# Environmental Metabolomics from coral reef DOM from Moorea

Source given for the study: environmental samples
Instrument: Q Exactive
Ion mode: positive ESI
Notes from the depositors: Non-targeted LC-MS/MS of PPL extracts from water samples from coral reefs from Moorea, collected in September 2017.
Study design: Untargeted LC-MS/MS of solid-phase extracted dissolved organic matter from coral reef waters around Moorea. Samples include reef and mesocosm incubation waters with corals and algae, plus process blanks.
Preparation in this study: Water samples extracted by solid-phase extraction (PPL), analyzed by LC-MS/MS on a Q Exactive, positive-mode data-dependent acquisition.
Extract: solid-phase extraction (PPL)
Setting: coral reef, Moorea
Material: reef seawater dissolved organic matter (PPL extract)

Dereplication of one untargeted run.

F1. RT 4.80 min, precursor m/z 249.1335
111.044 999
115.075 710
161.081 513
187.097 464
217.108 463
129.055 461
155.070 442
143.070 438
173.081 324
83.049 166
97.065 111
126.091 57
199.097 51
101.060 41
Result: The ion is C11H21O6+. (p = 1.00)

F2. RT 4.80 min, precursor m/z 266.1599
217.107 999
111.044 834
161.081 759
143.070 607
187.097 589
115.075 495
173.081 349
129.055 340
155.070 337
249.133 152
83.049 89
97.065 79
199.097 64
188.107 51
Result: C11H24NO6+; most likely C11H20O6 as [M+NH4]+. No structure assigned. (p = 1.00).
Ranked candidates for C11H20O6 [M+NH4]+: 6-O-[2-(2-hydroxyethoxy)ethyl] 1-O-methyl hexanedioate, COC(=O)CCCCC(=O)OCCOCCO (in silico) 15%; O=C(O)CCCCCC(=O)OCCOCCO (in silico) 3%; something else 82%

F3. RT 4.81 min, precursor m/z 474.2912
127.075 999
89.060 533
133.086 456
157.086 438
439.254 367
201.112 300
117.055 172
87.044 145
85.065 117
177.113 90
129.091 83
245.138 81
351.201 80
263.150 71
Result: C20H44NO11+; most likely C20H40O11 as [M+NH4]+. No structure assigned. (p = 0.96)

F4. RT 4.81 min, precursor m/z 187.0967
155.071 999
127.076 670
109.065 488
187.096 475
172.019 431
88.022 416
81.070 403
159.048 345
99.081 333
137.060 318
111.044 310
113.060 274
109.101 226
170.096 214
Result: The ion is C9H15O4+. (p = 1.00)

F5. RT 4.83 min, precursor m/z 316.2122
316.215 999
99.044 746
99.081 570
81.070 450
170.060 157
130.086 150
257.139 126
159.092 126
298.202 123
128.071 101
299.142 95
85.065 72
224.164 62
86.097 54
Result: No annotation.

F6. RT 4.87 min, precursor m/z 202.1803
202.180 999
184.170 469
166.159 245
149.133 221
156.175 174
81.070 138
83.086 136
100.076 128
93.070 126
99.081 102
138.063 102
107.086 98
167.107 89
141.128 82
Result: C11H24NO2+; most likely C11H23NO2 as [M+H]+. No structure assigned. (p = 0.88)

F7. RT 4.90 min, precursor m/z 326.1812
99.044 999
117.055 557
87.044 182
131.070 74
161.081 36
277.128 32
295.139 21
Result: C13H28NO8+; most likely C13H24O8 as [M+NH4]+. No structure assigned. Class: Carboxylic acids and derivatives. (p = 0.98).
Ranked candidates for C13H24O8 [M+NH4]+: COC(=O)CCOCCOCCOCCOCCC(=O)O 26%; COC(=O)CCOCCOCCOCCOCC(=O)OC 16%; something else 58%

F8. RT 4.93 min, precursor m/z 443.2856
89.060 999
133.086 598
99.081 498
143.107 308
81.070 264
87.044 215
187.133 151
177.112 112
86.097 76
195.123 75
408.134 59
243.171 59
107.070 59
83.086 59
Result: C20H43O10+; most likely C20H42O10 as [M+H]+. No structure assigned. Class: Organooxygen compounds. (p = 0.94).
Ranked candidates for C20H42O10 [M+H]+: CCC(CO)(COCCOCCOCCO)COCCOCCOCCOCCO (in silico) 8%; CCC(COCCOCCO)(COCCOCCO)COCCOCCOCCO 7%; CCC(O)COCCOCCOCCOCCOCCOCCOCCOCCO 4%; OCCOCCOCCOCCOCCCCC(O)COCCOCCOCCO (in silico) 3%; something else 78%

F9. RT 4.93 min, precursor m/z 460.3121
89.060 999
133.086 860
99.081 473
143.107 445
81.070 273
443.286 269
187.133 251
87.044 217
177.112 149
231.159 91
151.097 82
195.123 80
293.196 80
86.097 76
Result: C20H46NO10+; most likely C20H42O10 as [M+NH4]+. No structure assigned. Class: Organooxygen compounds. (p = 0.99)

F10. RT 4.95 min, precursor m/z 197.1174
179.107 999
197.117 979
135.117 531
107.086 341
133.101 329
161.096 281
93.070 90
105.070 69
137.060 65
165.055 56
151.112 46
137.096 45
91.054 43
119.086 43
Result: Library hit: Loliolide; C11H16O3; [M+H]+; C1(=O)C=C2C(C)(C)CC(O)CC2(C)O1. Class: Benzofurans.

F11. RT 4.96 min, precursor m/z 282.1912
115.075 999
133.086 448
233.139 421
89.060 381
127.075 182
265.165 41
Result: C12H28NO6+; most likely C12H24O6 as [M+NH4]+. No structure assigned. (p = 0.99)

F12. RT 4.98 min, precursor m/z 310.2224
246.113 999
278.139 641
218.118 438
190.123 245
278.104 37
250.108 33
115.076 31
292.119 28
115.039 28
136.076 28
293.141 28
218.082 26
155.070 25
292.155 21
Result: No annotation.

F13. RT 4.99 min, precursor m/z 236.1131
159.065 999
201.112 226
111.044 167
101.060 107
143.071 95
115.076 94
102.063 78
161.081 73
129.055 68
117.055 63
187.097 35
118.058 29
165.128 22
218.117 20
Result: C9H18NO6+; most likely C9H14O6 as [M+NH4]+. No structure assigned. (p = 0.98).
Ranked candidates for C9H14O6 [M+NH4]+: triacetin, CC(=O)OCC(COC(C)=O)OC(C)=O 24%; 1,1-diacetyloxypropan-2-yl acetate, CC(=O)OC(C)C(OC(C)=O)OC(C)=O 9%; 6-(acetyloxymethoxy)-6-oxohexanoic acid, CC(=O)OCOC(=O)CCCCC(=O)O 9%; 3,3-diacetyloxypropyl acetate, CC(=O)OCCC(OC(C)=O)OC(C)=O 5%; something else 53%

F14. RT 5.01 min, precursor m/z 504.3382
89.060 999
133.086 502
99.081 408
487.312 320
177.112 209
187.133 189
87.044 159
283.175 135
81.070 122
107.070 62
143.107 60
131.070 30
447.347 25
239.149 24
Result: C22H50NO11+; most likely C22H46O11 as [M+NH4]+. No structure assigned. Class: Organooxygen compounds. (p = 0.99)

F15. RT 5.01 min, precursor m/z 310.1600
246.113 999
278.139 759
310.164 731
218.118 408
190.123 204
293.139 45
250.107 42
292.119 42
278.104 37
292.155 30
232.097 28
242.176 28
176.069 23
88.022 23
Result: Unknown.

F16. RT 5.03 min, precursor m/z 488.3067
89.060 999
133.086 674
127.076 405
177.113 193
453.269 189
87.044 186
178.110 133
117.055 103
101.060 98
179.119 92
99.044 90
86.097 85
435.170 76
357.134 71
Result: C21H46NO11+; most likely C21H42O11 as [M+NH4]+. No structure assigned. (p = 0.98)

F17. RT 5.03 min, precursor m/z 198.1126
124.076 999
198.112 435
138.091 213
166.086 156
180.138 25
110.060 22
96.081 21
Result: C10H16NO3+; most likely C10H15NO3 as [M+H]+. No structure assigned. (p = 0.73)

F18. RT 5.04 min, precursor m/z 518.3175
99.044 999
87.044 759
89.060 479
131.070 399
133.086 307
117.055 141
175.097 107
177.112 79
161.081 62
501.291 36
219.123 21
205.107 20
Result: C22H48NO12+; most likely C22H44O12 as [M+NH4]+. No structure assigned. Class: Carboxylic acids and derivatives. (p = 0.99).
Ranked candidates for C22H44O12 [M+NH4]+: COC(=O)CCOCCOCCOCCOCCOCCOCCOCCOCCOCCO 47%; COCCOCCOCCOCCOCCOCCOCCOCCOCCOCCC(=O)O 4%; something else 49%

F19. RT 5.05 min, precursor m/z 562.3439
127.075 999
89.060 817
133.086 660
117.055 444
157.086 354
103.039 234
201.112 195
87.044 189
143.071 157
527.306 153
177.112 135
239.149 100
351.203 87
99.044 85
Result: C24H52NO13+; most likely C24H48O13 as [M+NH4]+. No structure assigned. (p = 0.91)

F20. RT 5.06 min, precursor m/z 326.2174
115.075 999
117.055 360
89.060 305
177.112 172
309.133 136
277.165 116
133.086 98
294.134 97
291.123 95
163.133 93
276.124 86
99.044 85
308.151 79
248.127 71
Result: C14H32NO7+; most likely C14H28O7 as [M+NH4]+. No structure assigned. (p = 0.99)

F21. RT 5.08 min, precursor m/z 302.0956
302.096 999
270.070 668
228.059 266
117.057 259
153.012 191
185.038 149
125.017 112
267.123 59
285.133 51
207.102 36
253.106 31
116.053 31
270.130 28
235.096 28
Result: C15H16N3O2S+; most likely C15H15N3O2S as [M+H]+. No structure assigned. (p = 0.94)

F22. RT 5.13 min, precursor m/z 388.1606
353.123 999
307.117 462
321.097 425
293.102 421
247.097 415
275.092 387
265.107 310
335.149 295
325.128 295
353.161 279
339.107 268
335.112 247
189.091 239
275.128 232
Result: The ion is C17H26NO9+. Class: Prenol lipids. (p = 1.00)

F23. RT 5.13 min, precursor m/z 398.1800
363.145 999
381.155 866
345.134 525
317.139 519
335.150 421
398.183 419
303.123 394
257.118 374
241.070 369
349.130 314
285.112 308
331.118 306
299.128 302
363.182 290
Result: C19H28NO8+; most likely C19H24O8 as [M+NH4]+. No structure assigned. (p = 0.96)

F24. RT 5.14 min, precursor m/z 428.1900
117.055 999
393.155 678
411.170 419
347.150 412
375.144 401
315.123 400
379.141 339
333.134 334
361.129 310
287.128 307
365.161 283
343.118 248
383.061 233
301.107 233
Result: C20H30NO9+; most likely C20H26O9 as [M+NH4]+. No structure assigned. (p = 0.97)

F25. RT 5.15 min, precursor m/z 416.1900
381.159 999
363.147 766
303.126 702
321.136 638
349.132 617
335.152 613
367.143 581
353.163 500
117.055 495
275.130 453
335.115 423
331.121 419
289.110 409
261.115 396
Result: Not annotated.

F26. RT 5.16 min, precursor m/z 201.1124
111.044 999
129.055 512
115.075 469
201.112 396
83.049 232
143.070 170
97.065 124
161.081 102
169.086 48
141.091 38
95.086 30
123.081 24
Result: The ion is C10H17O4+. (p = 1.00)

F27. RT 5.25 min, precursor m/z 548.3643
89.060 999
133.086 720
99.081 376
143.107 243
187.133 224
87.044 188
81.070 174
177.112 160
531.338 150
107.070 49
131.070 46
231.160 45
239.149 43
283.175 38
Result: C24H54NO12+; most likely C24H50O12 as [M+NH4]+. No structure assigned. Class: Organooxygen compounds. (p = 0.99)

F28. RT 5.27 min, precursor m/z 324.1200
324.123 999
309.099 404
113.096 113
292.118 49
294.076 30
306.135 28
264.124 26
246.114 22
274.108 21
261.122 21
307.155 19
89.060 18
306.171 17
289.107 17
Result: Unassigned.

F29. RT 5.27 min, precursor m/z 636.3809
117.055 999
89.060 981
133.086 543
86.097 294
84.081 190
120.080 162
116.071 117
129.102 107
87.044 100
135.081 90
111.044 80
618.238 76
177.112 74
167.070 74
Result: The ion is C27H58NO15+. Class: Carboxylic acids and derivatives. (p = 0.98)

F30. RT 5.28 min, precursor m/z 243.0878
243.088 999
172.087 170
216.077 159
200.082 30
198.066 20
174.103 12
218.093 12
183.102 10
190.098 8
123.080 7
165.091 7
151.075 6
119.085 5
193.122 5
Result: C12H10N4O2, seen as [M+H]+. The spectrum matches lumichrome, Cc1cc2nc3[nH]c(=O)[nH]c(=O)c3nc2cc1C (MSI level 2). Compound class: Organoheterocyclic compounds > Pteridines and derivatives.

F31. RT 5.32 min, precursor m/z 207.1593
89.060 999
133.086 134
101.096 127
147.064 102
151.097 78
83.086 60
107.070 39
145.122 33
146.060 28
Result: Best structure, with high confidence: Triethylene glycol monobutyl ether, CCCCOCCOCCOCCO (C10H22O4, [M+H]+). Class: Organooxygen compounds. (p = 0.97).
Ranked candidates for C10H22O4 [M+H]+: Triethylene glycol monobutyl ether, CCCCOCCOCCOCCO 97%; something else 3%

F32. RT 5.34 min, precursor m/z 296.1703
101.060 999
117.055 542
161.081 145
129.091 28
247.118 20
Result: The ion is C12H26NO7+. (p = 0.94)

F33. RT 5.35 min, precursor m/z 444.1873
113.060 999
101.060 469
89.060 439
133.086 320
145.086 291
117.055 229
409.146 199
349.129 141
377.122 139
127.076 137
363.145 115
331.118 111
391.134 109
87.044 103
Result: C20H30NO10+; most likely C20H26O10 as [M+NH4]+. No structure assigned. (p = 0.97)
